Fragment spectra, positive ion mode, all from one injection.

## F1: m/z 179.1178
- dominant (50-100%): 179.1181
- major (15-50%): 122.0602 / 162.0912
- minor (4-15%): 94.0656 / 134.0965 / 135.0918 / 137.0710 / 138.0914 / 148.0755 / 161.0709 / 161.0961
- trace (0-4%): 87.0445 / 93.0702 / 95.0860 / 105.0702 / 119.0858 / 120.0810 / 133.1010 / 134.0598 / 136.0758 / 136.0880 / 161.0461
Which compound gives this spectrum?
The ion is C10H15N2O+. Retention 0.9 min.
Peak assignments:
- 93.0702: C7H9+
- 94.0656: C6H8N+
- 95.0860: C7H11+
- 105.0702: C8H9+
- 119.0858: C9H11+
- 120.0810: C8H10N+
- 122.0602: C7H8NO+
- 134.0598: C8H8NO+
- 134.0965: C9H12N+
- 135.0918: C8H11N2+
- 136.0758: C8H10NO+
- 137.0710: C7H9N2O+
- 138.0914: C8H12NO+
- 148.0755: C9H10NO+
- 162.0912: C10H12NO+
- 179.1181: C10H15N2O+ precursor

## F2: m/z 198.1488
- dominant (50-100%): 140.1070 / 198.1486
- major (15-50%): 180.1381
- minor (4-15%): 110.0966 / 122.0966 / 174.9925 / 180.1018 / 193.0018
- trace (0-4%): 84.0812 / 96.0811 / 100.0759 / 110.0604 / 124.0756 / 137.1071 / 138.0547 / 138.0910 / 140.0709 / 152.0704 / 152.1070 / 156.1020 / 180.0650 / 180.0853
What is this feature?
The ion is C11H20NO2+. Retention 0.9 min.
Peak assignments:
- 96.0811: C6H10N+
- 110.0966: C7H12N+
- 122.0966: C8H12N+
- 124.0756: C7H10NO+
- 140.1070: C8H14NO+
- 152.1070: C9H14NO+
- 180.1381: C11H18NO+
- 198.1486: C11H20NO2+ precursor

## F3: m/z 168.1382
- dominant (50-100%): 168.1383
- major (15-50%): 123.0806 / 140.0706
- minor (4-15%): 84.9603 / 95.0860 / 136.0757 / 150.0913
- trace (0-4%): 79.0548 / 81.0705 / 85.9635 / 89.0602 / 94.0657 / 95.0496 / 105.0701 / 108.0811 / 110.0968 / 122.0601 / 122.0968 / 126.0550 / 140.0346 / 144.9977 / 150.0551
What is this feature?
The ion is C10H18NO+. Retention 0.9 min.
Peak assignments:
- 79.0548: C6H7+
- 81.0705: C6H9+
- 94.0657: C6H8N+
- 95.0496: C6H7O+
- 95.0860: C7H11+
- 105.0701: C8H9+
- 108.0811: C7H10N+
- 110.0968: C7H12N+
- 122.0968: C8H12N+
- 168.1383: C10H18NO+ precursor

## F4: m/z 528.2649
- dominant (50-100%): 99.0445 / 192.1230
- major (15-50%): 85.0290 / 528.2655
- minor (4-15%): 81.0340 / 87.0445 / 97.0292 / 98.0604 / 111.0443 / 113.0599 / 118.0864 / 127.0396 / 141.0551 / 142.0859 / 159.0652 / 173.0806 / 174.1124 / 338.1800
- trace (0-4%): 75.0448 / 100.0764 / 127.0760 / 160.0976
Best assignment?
Ion C22H42NO13+, likely [M+H]+ of C22H41NO13; structure open. Likely class: Organooxygen compounds. Retention 0.9 min.
Peak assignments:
- 81.0340: C5H5O+
- 85.0290: C4H5O2+
- 87.0445: C4H7O2+
- 97.0292: C5H5O2+
- 98.0604: C5H8NO+
- 99.0445: C5H7O2+
- 111.0443: C6H7O2+
- 113.0599: C6H9O2+
- 118.0864: C5H12NO2+
- 127.0396: C6H7O3+
- 141.0551: C7H9O3+
- 142.0859: C7H12NO2+
- 159.0652: C7H11O4+
- 173.0806: C8H13O4+
- 174.1124: C8H16NO3+
- 192.1230: C8H18NO4+
- 528.2655: C22H42NO13+ precursor

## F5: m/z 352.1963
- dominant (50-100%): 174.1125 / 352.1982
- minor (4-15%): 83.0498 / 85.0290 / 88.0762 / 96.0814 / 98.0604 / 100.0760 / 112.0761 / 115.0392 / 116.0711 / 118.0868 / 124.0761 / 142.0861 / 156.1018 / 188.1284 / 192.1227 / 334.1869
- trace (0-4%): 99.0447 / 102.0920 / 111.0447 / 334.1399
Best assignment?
The ion is C15H30NO8+. Likely class: Organooxygen compounds. Retention 0.9 min.
Peak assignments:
- 83.0498: C5H7O+
- 85.0290: C4H5O2+
- 88.0762: C4H10NO+
- 96.0814: C6H10N+
- 98.0604: C5H8NO+
- 100.0760: C5H10NO+
- 112.0761: C6H10NO+
- 115.0392: C5H7O3+
- 116.0711: C5H10NO2+
- 118.0868: C5H12NO2+
- 124.0761: C7H10NO+
- 142.0861: C7H12NO2+
- 156.1018: C8H14NO2+
- 174.1125: C8H16NO3+
- 188.1284: C9H18NO3+
- 192.1227: C8H18NO4+
- 334.1869: C15H28NO7+
- 352.1982: C15H30NO8+ precursor

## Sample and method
Source given for the study: environmental samples
Acquired on: Q Exactive
Preparation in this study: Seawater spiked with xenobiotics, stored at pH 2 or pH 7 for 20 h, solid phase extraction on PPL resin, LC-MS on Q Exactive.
Treatment: xenobiotic mix spike
Time: 20 h
Material: seawater extracted on PPL resin
Setting: coastal seawater pier
Storage ph: 7
Dose: 1 ng
Project: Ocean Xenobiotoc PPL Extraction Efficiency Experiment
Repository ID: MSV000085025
